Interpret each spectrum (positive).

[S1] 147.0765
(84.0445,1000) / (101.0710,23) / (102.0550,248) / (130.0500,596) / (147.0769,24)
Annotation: Glutamine, C5H10N2O3, [M+H]+, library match (level 2). SMILES N=C(O)CCC(N)C(=O)O. Retention time: 1.1 min.
Peak assignments: 84.0445: C4H6NO+ (loss of CH5NO2) | 101.0710: C4H9N2O+ (loss of CH2O2) | 102.0550: C4H8NO2+ (loss of CH3NO) | 130.0500: C5H8NO3+ (loss of NH3) | 147.0769: C5H11N2O3+ precursor

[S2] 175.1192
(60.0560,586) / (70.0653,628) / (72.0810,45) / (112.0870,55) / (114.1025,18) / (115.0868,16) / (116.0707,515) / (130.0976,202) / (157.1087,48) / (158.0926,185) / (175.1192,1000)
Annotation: Neutral formula C6H14N4O2 ([M+H]+); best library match Arginine, SMILES N=C(N)NCCCC(N)C(=O)O. Retention time: 1.0 min.
Peak assignments: 70.0653: C4H8N+ | 72.0810: C4H10N+ | 112.0870: C5H10N3+ (loss of CH5NO2) | 114.1025: C5H12N3+ (loss of CH3NO2) | 115.0868: C5H11N2O+ (loss of CH4N2O) | 116.0707: C5H10NO2+ (*CCCC(N)C(=O)O) | 130.0976: C5H12N3O+ (loss of CH3NO) | 157.1087: C6H13N4O+ (loss of H2O) | 158.0926: C6H12N3O2+ (loss of NH3) | 175.1192: C6H15N4O2+ precursor

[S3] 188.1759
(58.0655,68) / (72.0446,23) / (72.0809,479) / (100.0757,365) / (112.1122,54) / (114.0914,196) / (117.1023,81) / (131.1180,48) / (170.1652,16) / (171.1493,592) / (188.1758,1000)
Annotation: Best structure, with high confidence: N8-Acetylspermidine, CC(=O)NCCCCNCCCN (C9H21N3O, [M+H]+). (p = 0.96). Retention time: 1.0 min.
Peak assignments: 58.0655: C3H8N+ | 72.0809: C4H10N+ | 100.0757: C5H10NO+ (*CCCNC(C)=O) | 112.1122: C7H14N+ (loss of C2H8N2O) | 114.0914: C6H12NO+ (*CCCCNC(C)=O) | 117.1023: C5H13N2O+ (loss of C4H9N) | 131.1180: C6H15N2O+ (*NCCCCNC(C)=O) | 171.1493: C9H19N2O+ (loss of NH3) | 188.1758: C9H22N3O+ precursor
Possible structures for C9H21N3O [M+H]+ (probability): 96% N8-Acetylspermidine, CC(=O)NCCCCNCCCN | 4% other

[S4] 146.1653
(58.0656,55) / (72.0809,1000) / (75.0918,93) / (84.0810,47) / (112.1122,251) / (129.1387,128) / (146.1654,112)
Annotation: [M+H]+ of spermidine (C7H19N3); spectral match. C(N)CCCNCCCN. Retention time: 1.0 min.
Peak assignments: 58.0656: C3H8N+ (loss of C4H12N2) | 72.0809: C4H10N+ (*CCCCN) | 75.0918: C3H11N2+ (loss of C4H9N) | 129.1387: C7H17N2+ (loss of NH3) | 146.1654: C7H20N3+ precursor

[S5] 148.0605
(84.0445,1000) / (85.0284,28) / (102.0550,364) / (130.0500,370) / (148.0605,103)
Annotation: glutamic acid, C5H9NO4, [M+H]+, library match (level 2). SMILES NC(CCC(=O)O)C(=O)O. Retention time: 1.1 min.
Peak assignments: 84.0445: C4H6NO+ (loss of CH2O2 + H2O) | 85.0284: C4H5O2+ (loss of CH5NO2) | 102.0550: C4H8NO2+ (loss of CH2O2) | 130.0500: C5H8NO3+ (loss of H2O) | 148.0605: C5H10NO4+ precursor

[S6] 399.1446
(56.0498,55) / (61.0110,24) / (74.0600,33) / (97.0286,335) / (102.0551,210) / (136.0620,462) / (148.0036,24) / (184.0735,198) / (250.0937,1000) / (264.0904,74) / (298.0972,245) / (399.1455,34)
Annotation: S-adenosyl-L-methionine, C15H22N6O5S, [M+H]+, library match (level 2). SMILES C[S+](CCC(N)C(=O)[O-])CC1OC(n2cnc3c(N)ncnc32)C(O)C1O. Retention time: 1.1 min.
Peak assignments: 56.0498: C3H6N+ | 61.0110: C2H5S+ | 74.0600: C3H8NO+ | 97.0286: C5H5O2+ | 102.0551: C4H8NO2+ | 136.0620: C5H6N5+ protonated adenine | 250.0937: C10H12N5O3+ (*CC1OC(n2cnc3c(N)ncnc32)C(O)C1O) | 264.0904: C10H18NO5S+ (*C1OC(C[S+](C)CCC(N)C(=O)[O-])C(O)C1O) | 298.0972: C11H16N5O3S+ | 399.1455: C15H23N6O5S+ precursor

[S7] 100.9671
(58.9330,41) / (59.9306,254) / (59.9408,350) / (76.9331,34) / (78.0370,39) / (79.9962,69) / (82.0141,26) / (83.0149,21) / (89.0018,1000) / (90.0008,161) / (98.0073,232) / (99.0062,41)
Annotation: Unknown. Retention time: 0.9 min.

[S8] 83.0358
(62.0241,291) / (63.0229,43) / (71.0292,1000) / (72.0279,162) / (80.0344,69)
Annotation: No confident match or formula. Retention time: 0.9 min.

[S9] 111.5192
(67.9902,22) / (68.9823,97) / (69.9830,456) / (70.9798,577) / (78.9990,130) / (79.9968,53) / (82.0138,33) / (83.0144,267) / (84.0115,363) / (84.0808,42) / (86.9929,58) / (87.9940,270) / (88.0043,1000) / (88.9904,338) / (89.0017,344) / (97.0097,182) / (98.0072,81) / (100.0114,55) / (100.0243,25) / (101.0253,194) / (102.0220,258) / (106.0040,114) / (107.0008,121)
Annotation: Not annotated. Retention time: 1.0 min.

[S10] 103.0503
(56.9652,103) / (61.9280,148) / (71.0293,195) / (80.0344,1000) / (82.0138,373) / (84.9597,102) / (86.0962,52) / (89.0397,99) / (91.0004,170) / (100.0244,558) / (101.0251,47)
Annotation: Unassigned. Retention time: 0.9 min.

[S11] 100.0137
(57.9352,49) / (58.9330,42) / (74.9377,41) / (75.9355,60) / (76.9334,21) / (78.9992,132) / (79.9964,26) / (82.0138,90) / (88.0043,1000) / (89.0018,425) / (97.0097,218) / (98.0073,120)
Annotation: No annotation. Retention time: 0.9 min.

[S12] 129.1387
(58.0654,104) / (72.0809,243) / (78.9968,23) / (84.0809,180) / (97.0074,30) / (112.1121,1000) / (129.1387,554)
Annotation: The ion is C7H17N2+. May be an in-source fragment. (p = 1.00). Retention time: 0.8 min.
Peak assignments: 58.0654: C3H8N+ (loss of C4H9N) | 72.0809: C4H10N+ (loss of C3H7N) | 84.0809: C5H10N+ (loss of C2H7N) | 112.1121: C7H14N+ (loss of NH3) | 129.1387: C7H17N2+ precursor

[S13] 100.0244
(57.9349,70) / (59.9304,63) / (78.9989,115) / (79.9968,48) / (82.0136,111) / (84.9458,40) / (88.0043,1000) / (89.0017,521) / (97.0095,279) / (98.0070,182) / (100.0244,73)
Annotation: No confident match or formula. Retention time: 1.0 min.

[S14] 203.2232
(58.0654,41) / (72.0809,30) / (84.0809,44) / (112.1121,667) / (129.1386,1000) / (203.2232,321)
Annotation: C10H26N4, seen as [M+H]+. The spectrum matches Spermine, NCCCNCCCCNCCCN (MSI level 2). Retention time: 1.0 min.
Peak assignments: 58.0654: C3H8N+ | 72.0809: C4H10N+ | 84.0809: C5H10N+ | 129.1386: C7H17N2+ (*CCCCNCCCN) | 203.2232: C10H27N4+ precursor

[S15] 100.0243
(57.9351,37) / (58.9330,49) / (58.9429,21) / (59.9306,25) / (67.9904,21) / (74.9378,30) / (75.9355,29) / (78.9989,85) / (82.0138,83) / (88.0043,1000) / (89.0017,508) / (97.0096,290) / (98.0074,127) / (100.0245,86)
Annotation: Not annotated. Retention time: 0.9 min.

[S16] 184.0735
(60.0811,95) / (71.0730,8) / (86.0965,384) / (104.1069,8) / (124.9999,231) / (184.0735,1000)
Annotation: Putatively Phosphocholine (C5H15NO4P, [M]+): C[N+](C)(C)CCOP(=O)(O)O A positional isomer or stereoisomer could give the same spectrum. Retention time: 1.0 min.
Peak assignments: 60.0811: C3H10N+ protonated trimethylamine | 86.0965: C5H12N+ (loss of H3PO4) | 104.1069: C5H14NO+ choline | 124.9999: C2H6O4P+ (loss of C3H9N) | 184.0735: C5H15NO4P+ precursor

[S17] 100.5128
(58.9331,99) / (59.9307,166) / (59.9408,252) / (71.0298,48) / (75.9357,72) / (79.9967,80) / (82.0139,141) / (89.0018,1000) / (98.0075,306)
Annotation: Unknown. Retention time: 0.9 min.

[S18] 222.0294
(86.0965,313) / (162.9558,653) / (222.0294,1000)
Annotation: Best structure, with high confidence: Phosphocholine, C[N+](C)(C)CCOP(=O)([O-])O (C5H14NO4P, [M+K]+). (p = 0.92). Retention time: 1.0 min.
Peak assignments: 86.0965: C5H12N+ | 162.9558: C2H5KO4P+ (loss of C3H9N) | 222.0294: C5H14KNO4P+ precursor
Possible structures for C5H14NO4P [M+K]+ (probability): 92% Phosphocholine, C[N+](C)(C)CCOP(=O)([O-])O | 8% other

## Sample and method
Mass spectrometer: Q Exactive HF
Preparation in this study: Untargeted LC-MS on Q Exactive HF with data-dependent acquisition, reversed-phase and HILIC, positive mode.
Run type: pooled QC
Method: reversed-phase LC, positive mode, DDA
Project: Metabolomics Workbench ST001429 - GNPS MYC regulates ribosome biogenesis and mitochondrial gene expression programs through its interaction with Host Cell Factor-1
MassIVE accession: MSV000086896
